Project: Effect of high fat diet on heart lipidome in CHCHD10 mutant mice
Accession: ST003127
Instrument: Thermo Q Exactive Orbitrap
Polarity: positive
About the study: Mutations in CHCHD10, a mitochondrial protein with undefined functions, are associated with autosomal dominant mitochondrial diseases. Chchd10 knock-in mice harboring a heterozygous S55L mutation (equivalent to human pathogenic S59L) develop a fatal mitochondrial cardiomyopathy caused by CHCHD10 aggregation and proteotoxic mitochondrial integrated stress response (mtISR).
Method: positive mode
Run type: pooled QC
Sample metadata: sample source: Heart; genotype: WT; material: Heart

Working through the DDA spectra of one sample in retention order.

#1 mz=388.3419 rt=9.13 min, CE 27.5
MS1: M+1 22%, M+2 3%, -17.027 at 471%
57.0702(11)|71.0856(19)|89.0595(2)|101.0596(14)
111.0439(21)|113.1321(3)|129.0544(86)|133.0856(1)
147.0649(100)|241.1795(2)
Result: Composition C22H46NO4+; not identified further. Likely class: Fatty Acyls. Estimated probability 1.00.

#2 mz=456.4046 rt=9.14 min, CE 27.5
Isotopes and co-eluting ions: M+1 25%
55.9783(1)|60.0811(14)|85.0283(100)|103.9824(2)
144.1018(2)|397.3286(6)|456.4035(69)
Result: Fragment formulas: 85.0283 C4H5O2+, 60.0811 C3H10N+. [M+H]+ of CAR 20:0, C27H53NO4 (rule-based lipid annotation). Branching and the place of the chain on the backbone are not determined.

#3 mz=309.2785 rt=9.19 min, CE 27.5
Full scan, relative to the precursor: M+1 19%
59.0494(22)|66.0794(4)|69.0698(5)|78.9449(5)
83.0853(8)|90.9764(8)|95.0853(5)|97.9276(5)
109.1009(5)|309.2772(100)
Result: Assigned ions: 83.0853 C6H11+, 69.0698 C5H9+, 59.0494 C3H7O+. Composition C20H37O2+; not identified further. Estimated probability 0.99.

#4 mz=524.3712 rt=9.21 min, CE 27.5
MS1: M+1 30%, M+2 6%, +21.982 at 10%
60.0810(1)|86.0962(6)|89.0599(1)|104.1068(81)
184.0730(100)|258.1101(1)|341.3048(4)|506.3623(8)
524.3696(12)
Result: Peaks explained: 506.3623 C26H53NO6P+, 104.1068 C5H14NO+, 86.0962 C5H12N+. Lipid: LPC 18:0 (C26H54NO7P, [M+H]+).

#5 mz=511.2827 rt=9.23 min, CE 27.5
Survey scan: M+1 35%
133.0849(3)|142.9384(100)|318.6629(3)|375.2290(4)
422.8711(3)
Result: Unassigned.

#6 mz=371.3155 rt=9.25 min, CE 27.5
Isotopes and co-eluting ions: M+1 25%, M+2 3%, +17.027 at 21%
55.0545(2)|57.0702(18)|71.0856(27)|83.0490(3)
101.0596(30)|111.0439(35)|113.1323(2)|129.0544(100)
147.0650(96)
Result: Level 2: Di(2-ethylhexyl) adipate | C22H42O4 | [M+H]+ | CCCCC(CC)COC(=O)CCCCC(=O)OCC(CC)CCCC. (Lipids and lipid-like molecules > Fatty Acyls)

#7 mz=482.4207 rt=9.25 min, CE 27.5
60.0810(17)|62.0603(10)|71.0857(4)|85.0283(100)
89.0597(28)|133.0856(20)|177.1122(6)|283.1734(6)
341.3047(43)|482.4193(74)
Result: Composition C29H56NO4+; not identified further. Likely class: Fatty Acyls. Estimated probability 0.98.

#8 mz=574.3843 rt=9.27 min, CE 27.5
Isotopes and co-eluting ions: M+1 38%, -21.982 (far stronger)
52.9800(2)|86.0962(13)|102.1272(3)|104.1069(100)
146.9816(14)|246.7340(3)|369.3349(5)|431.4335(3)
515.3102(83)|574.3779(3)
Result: Likely formula C28H58NO7P ([M+Na]+, ion C28H58NNaO7P+). Likely class: Glycerophospholipids. Estimated probability 0.99.

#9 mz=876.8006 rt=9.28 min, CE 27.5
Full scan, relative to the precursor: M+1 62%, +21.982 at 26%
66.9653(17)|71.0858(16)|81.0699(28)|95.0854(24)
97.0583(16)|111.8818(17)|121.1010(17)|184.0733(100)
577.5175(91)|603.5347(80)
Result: [M+NH4]+ of TG 52:2, C55H102O6 (rule-based lipid annotation). Sum composition; the individual chains are not resolved.

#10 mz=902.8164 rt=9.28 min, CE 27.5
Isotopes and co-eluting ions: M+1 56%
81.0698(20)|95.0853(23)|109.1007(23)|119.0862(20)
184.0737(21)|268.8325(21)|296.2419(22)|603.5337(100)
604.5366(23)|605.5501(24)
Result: Assigned ions: 605.5501 C39H73O4+, 603.5337 C39H71O4+, 119.0862 C9H11+, 109.1007 C8H13+, 95.0853 C7H11+, 81.0698 C6H9+. Level 3: TG 54:3 | C57H104O6 | [M+NH4]+. Only the total of carbons and double bonds is known.

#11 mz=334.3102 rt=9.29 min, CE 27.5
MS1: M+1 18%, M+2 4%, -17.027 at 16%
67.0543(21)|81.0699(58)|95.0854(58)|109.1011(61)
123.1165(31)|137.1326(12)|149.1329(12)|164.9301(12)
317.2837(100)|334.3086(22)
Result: Composition C22H40NO+; not identified further. Estimated probability 1.00.

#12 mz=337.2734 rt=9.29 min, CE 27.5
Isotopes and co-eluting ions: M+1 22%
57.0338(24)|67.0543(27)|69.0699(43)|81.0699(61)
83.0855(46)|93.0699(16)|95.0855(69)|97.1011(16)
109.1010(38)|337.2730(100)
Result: Assigned ions: 95.0855 C7H11+, 83.0855 C6H11+, 81.0699 C6H9+. Composition C21H37O3+; not identified further. Estimated probability 1.00.

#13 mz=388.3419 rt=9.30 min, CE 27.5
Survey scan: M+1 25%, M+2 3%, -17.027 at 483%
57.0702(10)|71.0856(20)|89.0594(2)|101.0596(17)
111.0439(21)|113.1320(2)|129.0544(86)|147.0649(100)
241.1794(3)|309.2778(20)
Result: Composition C22H46NO4+; not identified further. Likely class: Fatty Acyls. Estimated probability 1.00.

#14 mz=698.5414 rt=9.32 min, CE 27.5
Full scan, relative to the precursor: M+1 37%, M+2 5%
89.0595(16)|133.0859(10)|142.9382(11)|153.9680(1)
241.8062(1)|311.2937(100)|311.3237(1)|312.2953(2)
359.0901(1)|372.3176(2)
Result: Likely formula C36H72O11 ([M+NH4]+, ion C36H76NO11+). Likely class: Fatty Acyls. Estimated probability 0.96.
Candidates for C36H72O11 [M+NH4]+, with the chance of each: CCCCCCCCCCCCCCCCCC(=O)OCCOCCOCCOCCOCCOCCOCCOCCOCCO (0.49) | other (0.51)

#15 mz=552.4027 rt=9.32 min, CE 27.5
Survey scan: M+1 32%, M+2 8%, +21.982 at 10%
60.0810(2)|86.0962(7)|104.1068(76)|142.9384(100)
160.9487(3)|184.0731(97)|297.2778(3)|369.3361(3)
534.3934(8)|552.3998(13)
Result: lysophosphatidylcholine; LPC 20:0; C28H58NO7P; [M+H]+. The spectrum gives chain length, not branching or attachment site.

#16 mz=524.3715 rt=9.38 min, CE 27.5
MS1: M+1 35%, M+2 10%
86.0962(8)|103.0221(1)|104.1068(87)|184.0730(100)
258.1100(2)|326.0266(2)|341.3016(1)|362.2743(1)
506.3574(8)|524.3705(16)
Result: [M+H]+ of LPC 18:0, C26H54NO7P (rule-based lipid annotation). The spectrum gives chain length, not branching or attachment site.

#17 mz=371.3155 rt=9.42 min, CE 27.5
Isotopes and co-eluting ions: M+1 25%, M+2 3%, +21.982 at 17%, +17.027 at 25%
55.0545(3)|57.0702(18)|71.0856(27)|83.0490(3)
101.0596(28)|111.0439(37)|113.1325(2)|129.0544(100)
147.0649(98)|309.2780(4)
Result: Level 2: Di(2-ethylhexyl) adipate | C22H42O4 | [M+H]+ | CCCCC(CC)COC(=O)CCCCC(=O)OCC(CC)CCCC Isomers are not excluded. (Fatty Acyls)

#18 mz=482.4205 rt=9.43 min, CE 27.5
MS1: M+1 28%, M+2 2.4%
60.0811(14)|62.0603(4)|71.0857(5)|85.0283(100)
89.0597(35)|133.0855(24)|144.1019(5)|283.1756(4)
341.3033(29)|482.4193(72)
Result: Assigned ions: 341.3033 C21H41O3+, 85.0283 C4H5O2+. Composition C29H56NO4+; not identified further. Likely class: Fatty Acyls. Estimated probability 0.98.

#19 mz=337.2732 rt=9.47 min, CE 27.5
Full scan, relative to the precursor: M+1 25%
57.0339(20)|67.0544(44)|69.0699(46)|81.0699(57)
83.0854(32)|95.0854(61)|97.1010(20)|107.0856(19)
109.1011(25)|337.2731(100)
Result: Fragments: 95.0854 C7H11+, 81.0699 C6H9+. Composition C21H37O3+; not identified further. Estimated probability 1.00.

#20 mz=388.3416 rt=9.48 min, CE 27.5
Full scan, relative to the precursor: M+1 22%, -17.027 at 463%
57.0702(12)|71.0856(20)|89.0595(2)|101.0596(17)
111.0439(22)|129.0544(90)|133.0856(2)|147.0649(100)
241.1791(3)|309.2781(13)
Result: Composition C22H46NO4+; not identified further. Likely class: Fatty Acyls. Estimated probability 1.00.

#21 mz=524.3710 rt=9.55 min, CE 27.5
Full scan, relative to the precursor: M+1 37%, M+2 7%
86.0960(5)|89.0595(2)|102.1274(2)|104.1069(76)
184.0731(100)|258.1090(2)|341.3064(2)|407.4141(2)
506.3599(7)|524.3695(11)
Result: Level 3: LPC 18:0 | C26H54NO7P | [M+H]+. Branching and the place of the chain on the backbone are not determined.

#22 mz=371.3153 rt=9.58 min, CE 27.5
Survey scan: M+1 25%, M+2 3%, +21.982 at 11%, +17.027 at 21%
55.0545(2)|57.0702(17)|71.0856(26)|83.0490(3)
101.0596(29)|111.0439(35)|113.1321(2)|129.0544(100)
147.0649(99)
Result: Level 2: Di(2-ethylhexyl) adipate | C22H42O4 | [M+H]+ | CCCCC(CC)COC(=O)CCCCC(=O)OCC(CC)CCCC A positional isomer or stereoisomer could give the same spectrum. (Fatty Acyls)

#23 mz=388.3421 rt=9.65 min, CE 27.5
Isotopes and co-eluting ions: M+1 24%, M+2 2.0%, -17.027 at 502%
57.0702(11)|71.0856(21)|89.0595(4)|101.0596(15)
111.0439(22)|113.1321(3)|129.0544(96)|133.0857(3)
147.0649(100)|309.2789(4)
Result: Composition C22H46NO4+; not identified further. Likely class: Fatty Acyls. Estimated probability 1.00.

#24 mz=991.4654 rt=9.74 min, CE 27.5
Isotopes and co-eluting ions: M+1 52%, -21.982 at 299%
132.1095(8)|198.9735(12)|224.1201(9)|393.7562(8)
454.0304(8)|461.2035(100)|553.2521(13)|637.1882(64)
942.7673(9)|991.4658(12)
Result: No confident match or formula.

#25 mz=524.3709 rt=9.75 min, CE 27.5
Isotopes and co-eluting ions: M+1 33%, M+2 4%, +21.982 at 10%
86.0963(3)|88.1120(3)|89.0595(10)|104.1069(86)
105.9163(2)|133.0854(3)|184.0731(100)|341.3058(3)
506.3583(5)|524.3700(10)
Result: Fragments: 506.3583 C26H53NO6P+, 104.1069 C5H14NO+. Fragments are those of a lysophosphatidylcholine. Mass fits LPC 18:0, C26H54NO7P, as [M+H]+.

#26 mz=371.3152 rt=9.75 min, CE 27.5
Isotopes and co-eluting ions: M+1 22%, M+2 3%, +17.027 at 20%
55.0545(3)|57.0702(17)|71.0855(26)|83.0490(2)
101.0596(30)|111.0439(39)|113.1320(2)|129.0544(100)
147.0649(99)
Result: Fragments: 147.0649 C6H11O4+, 129.0544 C6H9O3+. C22H42O4, seen as [M+H]+. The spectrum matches Di(2-ethylhexyl) adipate, CCCCC(CC)COC(=O)CCCCC(=O)OCC(CC)CCCC (MSI level 2). Belongs to Fatty Acyls.

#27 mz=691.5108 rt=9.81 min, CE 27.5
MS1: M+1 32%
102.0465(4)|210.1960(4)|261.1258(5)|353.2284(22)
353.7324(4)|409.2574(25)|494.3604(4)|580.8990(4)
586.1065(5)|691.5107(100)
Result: Unknown.

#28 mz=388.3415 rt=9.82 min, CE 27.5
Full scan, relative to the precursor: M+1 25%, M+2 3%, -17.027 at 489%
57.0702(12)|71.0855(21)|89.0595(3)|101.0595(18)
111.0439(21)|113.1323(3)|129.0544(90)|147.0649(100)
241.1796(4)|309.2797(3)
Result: Composition C22H46NO4+; not identified further. Likely class: Fatty Acyls. Estimated probability 1.00.

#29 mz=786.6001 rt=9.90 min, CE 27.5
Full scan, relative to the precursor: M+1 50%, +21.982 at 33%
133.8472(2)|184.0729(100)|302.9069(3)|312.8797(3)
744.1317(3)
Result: phosphatidylcholine; PC 36:2; C44H84NO8P; [M+H]+.

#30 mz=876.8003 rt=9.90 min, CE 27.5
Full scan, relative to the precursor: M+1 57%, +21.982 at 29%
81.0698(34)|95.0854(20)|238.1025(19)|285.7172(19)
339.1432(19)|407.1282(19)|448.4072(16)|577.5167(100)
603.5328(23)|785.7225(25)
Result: Main product ions: 603.5328 C39H71O4+, 577.5167 C37H69O4+, 95.0854 C7H11+, 81.0698 C6H9+. Composition C55H106NO6+; not identified further. Likely class: Glycerolipids. Estimated probability 0.99.

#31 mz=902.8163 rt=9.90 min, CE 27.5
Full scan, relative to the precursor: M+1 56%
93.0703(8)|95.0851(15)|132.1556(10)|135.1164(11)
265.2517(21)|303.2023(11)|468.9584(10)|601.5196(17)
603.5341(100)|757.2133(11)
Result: Level 3: TG 54:3 | C57H104O6 | [M+NH4]+. Only the total of carbons and double bonds is known.

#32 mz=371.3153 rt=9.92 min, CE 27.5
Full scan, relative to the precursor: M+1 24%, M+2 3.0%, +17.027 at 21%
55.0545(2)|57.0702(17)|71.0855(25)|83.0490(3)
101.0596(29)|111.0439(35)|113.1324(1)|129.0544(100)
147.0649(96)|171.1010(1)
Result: Fragments: 147.0649 C6H11O4+, 129.0544 C6H9O3+, 111.0439 C6H7O2+, 101.0596 C5H9O2+. [M+H]+, C22H42O4, CCCCC(CC)COC(=O)CCCCC(=O)OCC(CC)CCCC, Di(2-ethylhexyl) adipate [level 2]. Compound class: Lipids and lipid-like molecules > Fatty Acyls.

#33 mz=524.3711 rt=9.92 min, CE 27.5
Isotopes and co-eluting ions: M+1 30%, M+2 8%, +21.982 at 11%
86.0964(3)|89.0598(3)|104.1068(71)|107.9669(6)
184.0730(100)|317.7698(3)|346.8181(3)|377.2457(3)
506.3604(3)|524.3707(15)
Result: LPC 18:0, C26H54NO7P, [M+H]+; lysophosphatidylcholine by its class-specific fragments. Branching and the place of the chain on the backbone are not determined.

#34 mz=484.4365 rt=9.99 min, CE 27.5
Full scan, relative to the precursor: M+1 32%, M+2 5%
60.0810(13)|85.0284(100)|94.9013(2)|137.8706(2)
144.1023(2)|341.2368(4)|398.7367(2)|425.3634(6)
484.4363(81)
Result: Level 3: CAR 22:0 | C29H57NO4 | [M+H]+. Branching and the place of the chain on the backbone are not determined.

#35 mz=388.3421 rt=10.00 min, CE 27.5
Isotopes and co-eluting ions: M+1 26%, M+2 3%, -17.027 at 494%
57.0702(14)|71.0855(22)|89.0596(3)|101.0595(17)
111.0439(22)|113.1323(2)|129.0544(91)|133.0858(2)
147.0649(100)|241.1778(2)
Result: Composition C22H46NO4+; not identified further. Likely class: Fatty Acyls. Estimated probability 1.00.

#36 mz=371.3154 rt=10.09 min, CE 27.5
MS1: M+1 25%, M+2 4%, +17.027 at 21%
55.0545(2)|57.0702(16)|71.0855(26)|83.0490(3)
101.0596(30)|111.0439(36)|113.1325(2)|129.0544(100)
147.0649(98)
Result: Fragments: 147.0649 C6H11O4+, 129.0544 C6H9O3+, 111.0439 C6H7O2+. [M+H]+ of Di(2-ethylhexyl) adipate (C22H42O4); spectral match. CCCCC(CC)COC(=O)CCCCC(=O)OCC(CC)CCCC Stereochemistry is not determined. (Lipids and lipid-like molecules / Fatty Acyls)

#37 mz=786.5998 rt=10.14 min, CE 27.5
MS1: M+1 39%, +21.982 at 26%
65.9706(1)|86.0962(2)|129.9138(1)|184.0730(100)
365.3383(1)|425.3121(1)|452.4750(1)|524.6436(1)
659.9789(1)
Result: Level 3: PC 36:2 | C44H84NO8P | [M+H]+. Only the total of carbons and double bonds is known.

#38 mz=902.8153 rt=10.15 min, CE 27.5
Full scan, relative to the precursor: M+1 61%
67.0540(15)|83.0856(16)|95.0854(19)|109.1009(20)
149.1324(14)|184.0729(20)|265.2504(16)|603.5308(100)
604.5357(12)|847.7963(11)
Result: Fragments: 109.1009 C8H13+, 95.0854 C7H11+, 83.0856 C6H11+, 67.0540 C5H7+. Lipid: TG 54:3 (C57H104O6, [M+NH4]+).
